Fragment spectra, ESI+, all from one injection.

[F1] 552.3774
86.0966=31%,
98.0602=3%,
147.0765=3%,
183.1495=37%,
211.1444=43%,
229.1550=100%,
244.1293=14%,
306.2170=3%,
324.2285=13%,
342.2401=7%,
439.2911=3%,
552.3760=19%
Assigned ions: 324.2285 C17H30N3O3+, 244.1293 C10H18N3O4+, 229.1550 C11H21N2O3+, 211.1444 C11H19N2O2+, 183.1495 C10H19N2O+, 86.0966 C5H12N+. Likely formula C28H49N5O6 ([M+H]+, ion C28H50N5O6+). Likely class: Carboxylic acids and derivatives. Elutes at 3.1 min.
Chance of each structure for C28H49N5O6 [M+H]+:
CC(C)CC(N)C(=O)N1CCCC1C(=O)NC(CC(C)C)C(=O)N1CCCC1C(=O)NC(CC(C)C)C(=O)O 0.33
CCC(C)C(N)C(=O)N1CCCC1C(=O)NC(C(=O)N1CCCC1C(=O)NC(C(=O)O)C(C)CC)C(C)CC (in silico) 0.10
something else 0.57

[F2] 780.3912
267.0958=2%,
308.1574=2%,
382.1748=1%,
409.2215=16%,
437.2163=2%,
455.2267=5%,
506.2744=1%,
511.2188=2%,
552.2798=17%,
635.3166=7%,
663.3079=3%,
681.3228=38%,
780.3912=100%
Assigned ions: 635.3166 C31H44N6NaO7+, 511.2188 C26H31N4O7+. Likely formula C37H55N7O10 ([M+Na]+, ion C37H55N7NaO10+). Likely class: Carboxylic acids and derivatives. Elutes at 2.8 min.
Chance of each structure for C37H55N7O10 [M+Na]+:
CC(NC(=O)C(N)C(C)C)C(=O)N1CCCC1C(=O)NC(Cc1ccccc1)C(=O)N1CCCC1C(=O)NC(CCC(=O)O)C(=O)NC(C(=O)O)C(C)C (in silico) 0.21
something else 0.79

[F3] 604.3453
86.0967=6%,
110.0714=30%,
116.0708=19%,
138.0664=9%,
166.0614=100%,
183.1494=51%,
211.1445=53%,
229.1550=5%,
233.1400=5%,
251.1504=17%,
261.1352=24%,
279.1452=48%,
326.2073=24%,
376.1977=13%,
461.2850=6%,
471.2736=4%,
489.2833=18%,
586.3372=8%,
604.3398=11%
Likely formula C29H45N7O7 ([M+H]+, ion C29H46N7O7+). Likely class: Polypeptides. Elutes at 2.8 min.

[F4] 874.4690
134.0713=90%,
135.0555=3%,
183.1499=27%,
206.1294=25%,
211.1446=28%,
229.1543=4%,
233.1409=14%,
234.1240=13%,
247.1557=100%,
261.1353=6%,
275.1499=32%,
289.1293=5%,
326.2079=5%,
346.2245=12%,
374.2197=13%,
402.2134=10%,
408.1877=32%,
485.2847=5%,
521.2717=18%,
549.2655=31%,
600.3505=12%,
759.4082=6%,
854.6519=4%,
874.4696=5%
Not annotated. Elutes at 3.1 min.

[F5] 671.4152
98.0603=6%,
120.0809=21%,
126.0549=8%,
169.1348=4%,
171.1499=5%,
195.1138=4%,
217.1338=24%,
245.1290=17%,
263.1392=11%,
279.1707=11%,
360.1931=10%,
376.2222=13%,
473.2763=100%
Peaks explained: 473.2763 C25H37N4O5+, 217.1338 C13H17N2O+. Likely formula C35H54N6O7 ([M+H]+, ion C35H55N6O7+). Likely class: Polypeptides. Elutes at 3.1 min.
Chance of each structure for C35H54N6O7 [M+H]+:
CC(C)CC(NC(=O)C(Cc1ccccc1)NC(=O)C1CCCN1C(=O)C1CCCN1C(=O)C(NC(=O)C(N)C(C)C)C(C)C)C(=O)O 0.47
CCC(C)C(NC(=O)C(Cc1ccccc1)NC(=O)C1CCCN1C(=O)C1CCCN1C(=O)C(NC(=O)C(N)C(C)C)C(C)C)C(=O)O (in silico) 0.03
something else 0.50

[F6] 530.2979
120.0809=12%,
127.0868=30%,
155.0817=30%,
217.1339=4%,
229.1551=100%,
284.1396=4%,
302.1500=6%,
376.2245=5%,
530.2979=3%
Fragment formulas: 229.1551 C11H21N2O3+, 155.0817 C7H11N2O2+, 127.0868 C6H11N2O+. Likely formula C27H39N5O6 ([M+H]+, ion C27H40N5O6+). Likely class: Polypeptides. Elutes at 2.9 min.
Chance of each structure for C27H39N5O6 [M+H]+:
CCC(C)C(NC(=O)C1CCCN1C(=O)C(Cc1ccccc1)NC(=O)C1CCCN1C(=O)CN)C(=O)O 0.49
CC(C)CC(NC(=O)C1CCCN1C(=O)C(Cc1ccccc1)NC(=O)C1CCCN1C(=O)CN)C(=O)O 0.21
something else 0.30

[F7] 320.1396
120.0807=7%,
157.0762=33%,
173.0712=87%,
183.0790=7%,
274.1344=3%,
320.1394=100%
Main product ions: 173.0712 C10H9N2O+, 157.0762 C10H9N2+, 120.0807 C8H10N+. Likely formula C19H17N3O2 ([M+H]+, ion C19H18N3O2+). Likely class: Carboxylic acids and derivatives. Elutes at 3.0 min.

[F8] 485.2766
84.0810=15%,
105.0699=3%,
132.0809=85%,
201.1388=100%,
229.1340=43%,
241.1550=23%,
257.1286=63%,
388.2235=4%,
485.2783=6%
Fragment formulas: 257.1286 C15H17N2O2+, 229.1340 C14H17N2O+, 201.1388 C13H17N2+, 132.0809 C9H10N+. Likely formula C26H36N4O5 ([M+H]+, ion C26H37N4O5+). Likely class: Carboxylic acids and derivatives. Elutes at 3.0 min.

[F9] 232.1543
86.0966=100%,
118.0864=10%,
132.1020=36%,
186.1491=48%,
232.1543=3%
Fragment formulas: 186.1491 C10H20NO2+, 132.1020 C6H14NO2+, 118.0864 C5H12NO2+, 86.0966 C5H12N+. Composition C11H22NO4+; not identified further. Likely class: Carboxylic acids and derivatives. Elutes at 3.1 min.

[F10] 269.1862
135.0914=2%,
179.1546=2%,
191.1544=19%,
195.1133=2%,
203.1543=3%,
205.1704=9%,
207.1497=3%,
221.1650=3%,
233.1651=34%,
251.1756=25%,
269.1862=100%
Main product ions: 251.1756 C14H23N2O2+, 233.1651 C14H21N2O+, 205.1704 C13H21N2+, 191.1544 C12H19N2+. Likely formula C14H24N2O3 ([M+H]+, ion C14H25N2O3+). Likely class: Diazines. Elutes at 2.9 min.

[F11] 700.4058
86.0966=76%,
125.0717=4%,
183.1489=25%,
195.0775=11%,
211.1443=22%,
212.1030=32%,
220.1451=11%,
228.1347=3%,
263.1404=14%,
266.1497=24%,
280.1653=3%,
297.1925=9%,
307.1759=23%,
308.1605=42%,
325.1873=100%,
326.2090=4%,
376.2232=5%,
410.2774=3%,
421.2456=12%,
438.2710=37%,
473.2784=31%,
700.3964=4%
Fragment formulas: 325.1873 C15H25N4O4+, 86.0966 C5H12N+. Likely formula C35H53N7O8 ([M+H]+, ion C35H54N7O8+). Elutes at 3.1 min.

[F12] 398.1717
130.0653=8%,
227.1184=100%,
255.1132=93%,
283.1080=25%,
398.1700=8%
Fragments: 283.1080 C16H15N2O3+, 255.1132 C15H15N2O2+, 227.1184 C14H15N2O+, 130.0653 C9H8N+. Likely formula C21H23N3O5 ([M+H]+, ion C21H24N3O5+). Likely class: Carboxylic acids and derivatives. Elutes at 2.9 min.

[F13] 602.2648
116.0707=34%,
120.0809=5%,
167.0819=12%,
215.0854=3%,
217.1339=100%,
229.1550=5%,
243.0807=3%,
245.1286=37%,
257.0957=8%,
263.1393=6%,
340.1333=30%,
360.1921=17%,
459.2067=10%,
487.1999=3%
Assigned ions: 459.2067 C23H31N4O4S+, 340.1333 C15H22N3O4S+, 245.1286 C14H17N2O2+, 217.1339 C13H17N2O+, 167.0819 C8H11N2O2+, 116.0707 C5H10NO2+. Likely formula C29H39N5O7S ([M+H]+, ion C29H40N5O7S+). Elutes at 3.0 min.
Chance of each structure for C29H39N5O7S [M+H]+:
CSCCC(NC(=O)C1CCC(=O)N1)C(=O)N1CCCC1C(=O)NC(Cc1ccccc1)C(=O)N1CCCC1C(=O)O (in silico) 0.22
something else 0.78

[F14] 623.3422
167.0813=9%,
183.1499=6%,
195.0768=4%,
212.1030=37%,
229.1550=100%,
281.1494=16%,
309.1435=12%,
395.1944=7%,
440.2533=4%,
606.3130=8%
Peaks explained: 281.1494 C14H21N2O4+, 229.1550 C11H21N2O3+, 212.1030 C9H14N3O3+. Likely formula C29H46N6O9 ([M+H]+, ion C29H47N6O9+). Elutes at 3.2 min.

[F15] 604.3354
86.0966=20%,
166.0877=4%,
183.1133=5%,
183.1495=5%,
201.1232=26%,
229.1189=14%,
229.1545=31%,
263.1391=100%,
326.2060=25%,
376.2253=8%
Fragments: 263.1391 C14H19N2O3+, 229.1545 C11H21N2O3+, 229.1189 C10H17N2O4+, 201.1232 C9H17N2O3+, 183.1495 C10H19N2O+, 86.0966 C5H12N+. Likely formula C30H45N5O8 ([M+H]+, ion C30H46N5O8+). Likely class: Polypeptides. Elutes at 3.0 min.
Chance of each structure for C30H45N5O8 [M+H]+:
CC(C)CC(NC(=O)C(NC(=O)C(N)CCC(=O)O)C(C)C)C(=O)N1CCCC1C(=O)NC(Cc1ccccc1)C(=O)O (in silico) 0.14
CCC(C)C(NC(=O)C(NC(=O)C(N)CCC(=O)O)C(C)C)C(=O)N1CCCC1C(=O)NC(Cc1ccccc1)C(=O)O (in silico) 0.07
something else 0.79

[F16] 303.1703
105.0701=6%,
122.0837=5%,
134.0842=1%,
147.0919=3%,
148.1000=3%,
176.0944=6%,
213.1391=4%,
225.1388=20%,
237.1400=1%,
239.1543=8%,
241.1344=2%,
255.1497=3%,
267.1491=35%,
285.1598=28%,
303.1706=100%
Assigned ions: 285.1598 C17H21N2O2+, 267.1491 C17H19N2O+, 239.1543 C16H19N2+, 225.1388 C15H17N2+. Likely formula C17H22N2O3 ([M+H]+, ion C17H23N2O3+). Elutes at 3.0 min.

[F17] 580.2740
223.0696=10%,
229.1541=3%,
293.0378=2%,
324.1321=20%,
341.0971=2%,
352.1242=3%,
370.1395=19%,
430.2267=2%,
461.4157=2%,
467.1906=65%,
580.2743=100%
Assigned ions: 467.1906 C22H28N4NaO6+, 370.1395 C19H20N3O5+, 324.1321 C16H19N3NaO3+. Likely formula C28H39N5O7 ([M+Na]+, ion C28H39N5NaO7+). Likely class: Polypeptides. Elutes at 3.2 min.
Chance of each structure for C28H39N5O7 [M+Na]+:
CCC(C)C(NC(=O)C1CCCN1C(=O)C(Cc1ccccc1)NC(=O)C(C)NC(=O)C1CCC(=O)N1)C(=O)O (in silico) 0.10
CC(C)CC(NC(=O)C1CCCN1C(=O)C(Cc1ccccc1)NC(=O)C(C)NC(=O)C1CCC(=O)N1)C(=O)O (in silico) 0.03
something else 0.87

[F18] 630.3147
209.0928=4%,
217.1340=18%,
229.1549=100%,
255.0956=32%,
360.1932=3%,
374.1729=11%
Fragment formulas: 229.1549 C11H21N2O3+, 217.1340 C13H17N2O+, 209.0928 C10H13N2O3+. Likely formula C31H43N5O9 ([M+H]+, ion C31H44N5O9+). Elutes at 3.2 min.

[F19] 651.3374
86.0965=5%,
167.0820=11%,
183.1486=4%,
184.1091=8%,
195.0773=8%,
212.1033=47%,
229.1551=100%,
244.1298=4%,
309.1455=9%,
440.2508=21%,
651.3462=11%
Fragments: 440.2508 C20H34N5O6+, 229.1551 C11H21N2O3+, 212.1033 C9H14N3O3+, 195.0773 C9H11N2O3+, 167.0820 C8H11N2O2+, 86.0965 C5H12N+. Likely formula C30H46N6O10 ([M+H]+, ion C30H47N6O10+). Elutes at 3.0 min.

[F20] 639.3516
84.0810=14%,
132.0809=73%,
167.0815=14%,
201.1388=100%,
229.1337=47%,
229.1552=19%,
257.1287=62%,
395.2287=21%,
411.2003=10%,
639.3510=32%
Likely formula C33H46N6O7 ([M+H]+, ion C33H47N6O7+). Elutes at 2.9 min.

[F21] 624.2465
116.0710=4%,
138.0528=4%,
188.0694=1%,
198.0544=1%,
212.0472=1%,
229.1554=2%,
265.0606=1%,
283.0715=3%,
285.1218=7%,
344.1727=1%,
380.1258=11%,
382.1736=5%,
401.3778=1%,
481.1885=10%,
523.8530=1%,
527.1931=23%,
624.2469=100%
Peaks explained: 527.1931 C24H32N4NaO6S+, 481.1885 C23H30N4NaO4S+. Likely formula C29H39N5O7S ([M+Na]+, ion C29H39N5NaO7S+). Elutes at 3.0 min.
Chance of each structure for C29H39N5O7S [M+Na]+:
CSCCC(NC(=O)C1CCC(=O)N1)C(=O)N1CCCC1C(=O)NC(Cc1ccccc1)C(=O)N1CCCC1C(=O)O (in silico) 0.18
something else 0.82

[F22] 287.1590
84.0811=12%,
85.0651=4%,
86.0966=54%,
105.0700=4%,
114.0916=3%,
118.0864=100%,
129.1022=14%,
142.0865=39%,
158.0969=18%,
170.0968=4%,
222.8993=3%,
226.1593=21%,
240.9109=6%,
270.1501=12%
Fragments: 118.0864 C5H12NO2+, 86.0966 C5H12N+. Likely formula C13H22N2O5 ([M+H]+, ion C13H23N2O5+). Likely class: Carboxylic acids and derivatives. Elutes at 3.2 min.

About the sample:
Organism or sample type: Bacillus
Instrument: Q Exactive
Setting: 37 C incubation
Medium: M solid medium
Strain: 6639
Study: Bacillus 6639
Accession: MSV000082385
